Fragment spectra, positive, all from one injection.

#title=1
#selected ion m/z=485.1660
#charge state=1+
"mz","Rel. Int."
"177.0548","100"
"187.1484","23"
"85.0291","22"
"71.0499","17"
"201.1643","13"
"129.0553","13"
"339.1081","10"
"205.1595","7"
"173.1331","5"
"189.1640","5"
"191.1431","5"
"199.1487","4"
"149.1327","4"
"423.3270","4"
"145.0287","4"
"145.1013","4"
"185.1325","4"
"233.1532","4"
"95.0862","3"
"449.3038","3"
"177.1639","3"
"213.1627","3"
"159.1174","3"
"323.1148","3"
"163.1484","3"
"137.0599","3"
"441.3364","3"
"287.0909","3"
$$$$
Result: Composition C22H29O12+; not identified further. (p = 0.99). Retention 309 s.

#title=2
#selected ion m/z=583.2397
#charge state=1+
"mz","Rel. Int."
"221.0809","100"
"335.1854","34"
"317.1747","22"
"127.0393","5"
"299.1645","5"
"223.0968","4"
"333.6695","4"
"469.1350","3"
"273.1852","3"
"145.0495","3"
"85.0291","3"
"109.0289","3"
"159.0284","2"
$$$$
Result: Ion C28H39O13+; neutral C28H38O13, RDBE 10; structure open. Retention 345 s.

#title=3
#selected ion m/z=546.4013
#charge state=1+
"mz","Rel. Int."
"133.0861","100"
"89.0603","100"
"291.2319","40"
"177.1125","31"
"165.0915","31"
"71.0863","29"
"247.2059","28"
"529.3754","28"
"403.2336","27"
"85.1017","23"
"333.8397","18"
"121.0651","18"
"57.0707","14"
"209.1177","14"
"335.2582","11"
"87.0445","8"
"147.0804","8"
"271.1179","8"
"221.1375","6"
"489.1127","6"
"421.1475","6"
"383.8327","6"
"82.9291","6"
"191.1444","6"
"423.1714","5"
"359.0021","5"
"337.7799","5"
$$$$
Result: Fragment formulas: 529.3754 C29H53O8+, 403.2336 C20H35O8+, 291.2319 C19H31O2+, 247.2059 C17H27O+, 165.0915 C10H13O2+, 71.0863 C5H11+. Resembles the [M+NH4]+ spectrum of Nonoxynol-9 (CCCCCCCCCc1ccc(OCCOCCOCCOCCOCCOCCOCCOCCOCCO)cc1, m/z 634.4525); the precursor differs by -C4H8O2. Formula C29H52O8, [M+NH4]+. The formula is firmer than the structure. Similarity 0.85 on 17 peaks. Retention 425 s.

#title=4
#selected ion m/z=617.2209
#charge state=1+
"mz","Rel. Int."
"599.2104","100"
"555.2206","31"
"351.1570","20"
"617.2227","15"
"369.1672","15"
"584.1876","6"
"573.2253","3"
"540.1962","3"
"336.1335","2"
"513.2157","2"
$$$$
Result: C29H38NaO13+; most likely C29H38O13 as [M+Na]+. No structure assigned. (p = 0.96). Retention 333 s.

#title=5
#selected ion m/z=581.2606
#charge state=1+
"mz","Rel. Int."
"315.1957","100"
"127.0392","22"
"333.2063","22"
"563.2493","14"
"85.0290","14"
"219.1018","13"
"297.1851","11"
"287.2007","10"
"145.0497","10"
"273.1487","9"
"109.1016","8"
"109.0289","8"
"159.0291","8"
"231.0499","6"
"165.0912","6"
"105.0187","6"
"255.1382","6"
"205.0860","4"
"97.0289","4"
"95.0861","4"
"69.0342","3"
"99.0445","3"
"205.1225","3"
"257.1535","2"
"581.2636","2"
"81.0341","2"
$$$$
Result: C29H41O12+; most likely C29H40O12 as [M+H]+. No structure assigned. (p = 0.91). Retention 351 s.

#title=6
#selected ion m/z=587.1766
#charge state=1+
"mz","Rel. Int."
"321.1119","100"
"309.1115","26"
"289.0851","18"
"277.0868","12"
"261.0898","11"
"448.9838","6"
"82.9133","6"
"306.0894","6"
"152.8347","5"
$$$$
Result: Composition C29H31O13+; not identified further. (p = 0.98). Retention 305 s.

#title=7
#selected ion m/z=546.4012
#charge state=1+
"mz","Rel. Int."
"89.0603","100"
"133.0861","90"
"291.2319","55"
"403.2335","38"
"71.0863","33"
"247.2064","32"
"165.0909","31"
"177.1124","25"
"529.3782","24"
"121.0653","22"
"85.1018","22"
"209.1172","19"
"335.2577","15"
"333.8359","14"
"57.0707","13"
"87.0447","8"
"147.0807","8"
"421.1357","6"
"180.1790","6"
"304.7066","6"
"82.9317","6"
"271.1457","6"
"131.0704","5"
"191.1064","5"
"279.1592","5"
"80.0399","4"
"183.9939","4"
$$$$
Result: Level 3: related to the [M+NH4]+ ion of Nonoxynol-9, CCCCCCCCCc1ccc(OCCOCCOCCOCCOCCOCCOCCOCCOCCO)cc1, with -C4H8O2 (-88.0524 Da). Ion C29H56NO8+, neutral C29H52O8. The formula is firmer than the structure. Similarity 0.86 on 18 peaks. Retention 427 s.

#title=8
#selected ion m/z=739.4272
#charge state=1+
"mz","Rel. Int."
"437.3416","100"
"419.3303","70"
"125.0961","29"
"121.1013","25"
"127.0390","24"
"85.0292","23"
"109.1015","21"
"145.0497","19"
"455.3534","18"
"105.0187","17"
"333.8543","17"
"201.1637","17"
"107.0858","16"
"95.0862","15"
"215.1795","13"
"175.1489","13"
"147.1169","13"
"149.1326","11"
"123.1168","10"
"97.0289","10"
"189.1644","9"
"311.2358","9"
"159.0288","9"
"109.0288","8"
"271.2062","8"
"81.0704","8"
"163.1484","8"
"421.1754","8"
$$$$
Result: Fragment formulas: 437.3416 C30H45O2+, 419.3303 C30H43O+. Composition C39H63O13+; not identified further. (p = 0.92). Retention 423 s.

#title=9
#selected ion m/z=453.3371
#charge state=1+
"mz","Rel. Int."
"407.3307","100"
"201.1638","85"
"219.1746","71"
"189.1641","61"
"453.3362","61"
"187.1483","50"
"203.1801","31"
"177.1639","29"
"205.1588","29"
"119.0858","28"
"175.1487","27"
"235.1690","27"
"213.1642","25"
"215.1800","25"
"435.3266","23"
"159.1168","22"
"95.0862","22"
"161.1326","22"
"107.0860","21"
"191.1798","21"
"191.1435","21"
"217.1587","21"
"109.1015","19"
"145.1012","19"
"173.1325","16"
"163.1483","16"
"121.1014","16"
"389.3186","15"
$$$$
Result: Composition C30H45O3+; not identified further. Class: Prenol lipids. (p = 1.00). Retention 320 s.

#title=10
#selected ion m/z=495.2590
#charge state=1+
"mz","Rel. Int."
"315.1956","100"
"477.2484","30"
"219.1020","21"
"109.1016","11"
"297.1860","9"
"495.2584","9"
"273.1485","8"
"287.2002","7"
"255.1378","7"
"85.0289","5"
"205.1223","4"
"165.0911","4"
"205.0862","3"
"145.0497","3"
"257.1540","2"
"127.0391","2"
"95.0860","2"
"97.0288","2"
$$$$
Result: Main product ions: 477.2484 C26H37O8+, 315.1956 C20H27O3+, 219.1020 C13H15O3+. Composition C26H39O9+; not identified further. (p = 1.00). Retention 334 s.

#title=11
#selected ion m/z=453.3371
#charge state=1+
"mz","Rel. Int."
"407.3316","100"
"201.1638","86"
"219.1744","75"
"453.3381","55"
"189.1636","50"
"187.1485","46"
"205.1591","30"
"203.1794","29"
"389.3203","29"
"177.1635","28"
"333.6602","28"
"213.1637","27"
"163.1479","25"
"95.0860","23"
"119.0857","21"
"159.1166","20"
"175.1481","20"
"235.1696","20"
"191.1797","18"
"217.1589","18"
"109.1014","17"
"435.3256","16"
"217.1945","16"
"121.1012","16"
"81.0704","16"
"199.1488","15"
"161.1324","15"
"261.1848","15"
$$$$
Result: Composition C30H45O3+; not identified further. Class: Prenol lipids. (p = 1.00). Retention 320 s.

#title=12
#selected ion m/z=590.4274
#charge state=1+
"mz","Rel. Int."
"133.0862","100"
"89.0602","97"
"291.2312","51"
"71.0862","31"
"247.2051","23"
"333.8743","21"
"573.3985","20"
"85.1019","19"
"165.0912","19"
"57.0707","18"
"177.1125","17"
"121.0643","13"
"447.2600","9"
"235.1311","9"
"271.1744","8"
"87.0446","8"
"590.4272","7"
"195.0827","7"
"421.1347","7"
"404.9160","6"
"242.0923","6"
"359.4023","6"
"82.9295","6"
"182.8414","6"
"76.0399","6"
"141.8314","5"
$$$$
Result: Composition C31H60NO9+; not identified further. Class: Phenol ethers. (p = 1.00). Retention 418 s.

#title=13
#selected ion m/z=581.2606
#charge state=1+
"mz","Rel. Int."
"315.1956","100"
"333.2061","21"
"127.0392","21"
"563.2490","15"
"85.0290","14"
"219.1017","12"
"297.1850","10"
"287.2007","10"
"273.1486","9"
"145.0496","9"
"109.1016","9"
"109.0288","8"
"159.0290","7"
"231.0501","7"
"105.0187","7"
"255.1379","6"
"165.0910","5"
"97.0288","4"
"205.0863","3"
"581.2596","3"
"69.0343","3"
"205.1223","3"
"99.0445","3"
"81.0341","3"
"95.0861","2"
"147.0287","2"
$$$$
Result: C29H41O12+; most likely C29H40O12 as [M+H]+. No structure assigned. (p = 0.91). Retention 352 s.

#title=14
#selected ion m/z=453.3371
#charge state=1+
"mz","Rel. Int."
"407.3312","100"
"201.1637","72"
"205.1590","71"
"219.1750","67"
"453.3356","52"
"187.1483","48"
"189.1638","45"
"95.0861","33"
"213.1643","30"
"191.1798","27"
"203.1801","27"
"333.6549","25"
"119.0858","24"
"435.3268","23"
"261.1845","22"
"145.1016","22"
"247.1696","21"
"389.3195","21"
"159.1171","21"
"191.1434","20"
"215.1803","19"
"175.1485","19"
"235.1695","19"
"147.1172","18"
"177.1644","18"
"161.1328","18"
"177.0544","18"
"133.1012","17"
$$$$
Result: Composition C30H45O3+; not identified further. Class: Prenol lipids. (p = 1.00). Retention 318 s.

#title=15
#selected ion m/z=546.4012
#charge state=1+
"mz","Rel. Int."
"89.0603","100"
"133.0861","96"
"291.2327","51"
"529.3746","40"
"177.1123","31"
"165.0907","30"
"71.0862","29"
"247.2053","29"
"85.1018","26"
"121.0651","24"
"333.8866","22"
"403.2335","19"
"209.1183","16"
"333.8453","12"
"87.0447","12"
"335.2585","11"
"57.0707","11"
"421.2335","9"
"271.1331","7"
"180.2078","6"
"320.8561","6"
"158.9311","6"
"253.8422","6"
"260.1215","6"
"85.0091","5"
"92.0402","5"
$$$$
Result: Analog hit: Nonoxynol-9 | CCCCCCCCCc1ccc(OCCOCCOCCOCCOCCOCCOCCOCCOCCO)cc1 | [M+NH4]+ | delta -88.0524 | -C4H8O2. That gives C29H52O8 ([M+NH4]+). The link is tentative. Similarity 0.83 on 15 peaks. Retention 422 s.

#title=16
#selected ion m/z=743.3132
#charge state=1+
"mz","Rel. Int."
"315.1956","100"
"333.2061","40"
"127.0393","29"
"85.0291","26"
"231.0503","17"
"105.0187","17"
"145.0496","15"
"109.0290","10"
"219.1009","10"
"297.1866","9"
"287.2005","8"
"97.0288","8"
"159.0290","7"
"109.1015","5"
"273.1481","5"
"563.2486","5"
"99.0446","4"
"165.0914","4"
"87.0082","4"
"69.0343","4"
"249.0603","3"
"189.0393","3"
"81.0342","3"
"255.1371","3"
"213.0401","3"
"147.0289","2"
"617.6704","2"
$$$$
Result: C35H51O17+; most likely C35H50O17 as [M+H]+. No structure assigned. (p = 0.98). Retention 317 s.

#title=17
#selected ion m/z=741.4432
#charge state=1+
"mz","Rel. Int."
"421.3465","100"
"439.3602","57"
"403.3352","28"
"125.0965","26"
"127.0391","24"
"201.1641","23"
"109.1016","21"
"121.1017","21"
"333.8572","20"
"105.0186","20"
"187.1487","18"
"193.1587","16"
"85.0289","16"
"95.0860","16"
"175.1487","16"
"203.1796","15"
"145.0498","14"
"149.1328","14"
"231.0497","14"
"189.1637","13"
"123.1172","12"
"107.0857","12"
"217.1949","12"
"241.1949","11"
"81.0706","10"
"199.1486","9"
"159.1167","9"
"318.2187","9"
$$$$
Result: C39H65O13+; most likely C39H64O13 as [M+H]+. No structure assigned. (p = 0.93). Retention 402 s.

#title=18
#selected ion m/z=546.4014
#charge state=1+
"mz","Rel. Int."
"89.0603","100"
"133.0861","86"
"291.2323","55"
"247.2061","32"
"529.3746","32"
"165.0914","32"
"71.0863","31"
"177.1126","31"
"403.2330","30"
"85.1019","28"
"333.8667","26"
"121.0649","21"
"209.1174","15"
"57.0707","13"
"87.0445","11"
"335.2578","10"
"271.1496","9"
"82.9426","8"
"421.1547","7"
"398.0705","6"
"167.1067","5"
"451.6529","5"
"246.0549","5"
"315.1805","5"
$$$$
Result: Fragments: 529.3746 C29H53O8+, 291.2323 C19H31O2+, 247.2061 C17H27O+. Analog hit: Nonoxynol-9 | CCCCCCCCCc1ccc(OCCOCCOCCOCCOCCOCCOCCOCCOCCO)cc1 | [M+NH4]+ | delta -88.0524 | -C4H8O2. Likely C29H52O8, observed as [M+NH4]+. The formula is firmer than the structure. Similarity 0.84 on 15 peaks. Retention 430 s.

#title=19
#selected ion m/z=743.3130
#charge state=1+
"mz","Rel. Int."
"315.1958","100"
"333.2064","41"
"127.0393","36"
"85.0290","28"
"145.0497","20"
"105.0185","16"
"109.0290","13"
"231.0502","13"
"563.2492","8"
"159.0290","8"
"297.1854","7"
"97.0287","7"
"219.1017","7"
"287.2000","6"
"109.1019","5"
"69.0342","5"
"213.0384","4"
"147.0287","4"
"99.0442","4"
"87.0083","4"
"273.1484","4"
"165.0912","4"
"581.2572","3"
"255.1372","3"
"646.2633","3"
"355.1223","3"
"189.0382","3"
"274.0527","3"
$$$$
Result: C35H51O17+; most likely C35H50O17 as [M+H]+. No structure assigned. (p = 0.98). Retention 319 s.

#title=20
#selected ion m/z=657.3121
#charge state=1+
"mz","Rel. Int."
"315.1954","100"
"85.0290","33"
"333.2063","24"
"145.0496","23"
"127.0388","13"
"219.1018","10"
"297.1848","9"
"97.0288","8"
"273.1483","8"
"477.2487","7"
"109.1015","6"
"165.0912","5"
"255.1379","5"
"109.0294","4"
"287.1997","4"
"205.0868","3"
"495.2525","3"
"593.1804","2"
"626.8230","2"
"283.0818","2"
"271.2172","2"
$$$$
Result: Peaks explained: 333.2063 C20H29O4+, 315.1954 C20H27O3+, 145.0496 C6H9O4+, 85.0290 C4H5O2+. C32H49O14+; most likely C32H48O14 as [M+H]+. No structure assigned. Class: Prenol lipids. (p = 0.96). Retention 304 s.

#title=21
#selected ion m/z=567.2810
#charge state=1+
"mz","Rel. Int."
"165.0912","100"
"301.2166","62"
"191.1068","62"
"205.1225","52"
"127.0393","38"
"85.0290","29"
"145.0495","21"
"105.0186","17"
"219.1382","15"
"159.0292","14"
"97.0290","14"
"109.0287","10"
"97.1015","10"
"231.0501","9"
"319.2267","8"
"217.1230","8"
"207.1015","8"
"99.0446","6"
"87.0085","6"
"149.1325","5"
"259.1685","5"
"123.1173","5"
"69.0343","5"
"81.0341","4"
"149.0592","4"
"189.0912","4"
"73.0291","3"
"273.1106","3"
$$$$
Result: C29H43O11+; most likely C29H42O11 as [M+H]+. No structure assigned. Class: Prenol lipids. (p = 0.94). Retention 327 s.

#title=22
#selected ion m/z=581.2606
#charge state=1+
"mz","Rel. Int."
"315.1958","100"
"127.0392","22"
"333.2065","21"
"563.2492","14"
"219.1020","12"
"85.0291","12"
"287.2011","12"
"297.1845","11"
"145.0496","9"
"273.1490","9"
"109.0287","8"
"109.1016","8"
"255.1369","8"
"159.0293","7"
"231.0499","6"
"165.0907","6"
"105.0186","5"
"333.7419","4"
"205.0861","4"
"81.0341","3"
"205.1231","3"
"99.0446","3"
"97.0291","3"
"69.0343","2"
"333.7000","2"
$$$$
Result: C29H41O12+; most likely C29H40O12 as [M+H]+. No structure assigned. (p = 0.91). Retention 351 s.

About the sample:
Sample origin: Harpagophytum procumbens
Mass spectrometer: Orbitrap Fusion
Material: leaf
Setting: botanical garden, adult live plants
Study: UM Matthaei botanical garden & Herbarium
Keywords: Plant peptides
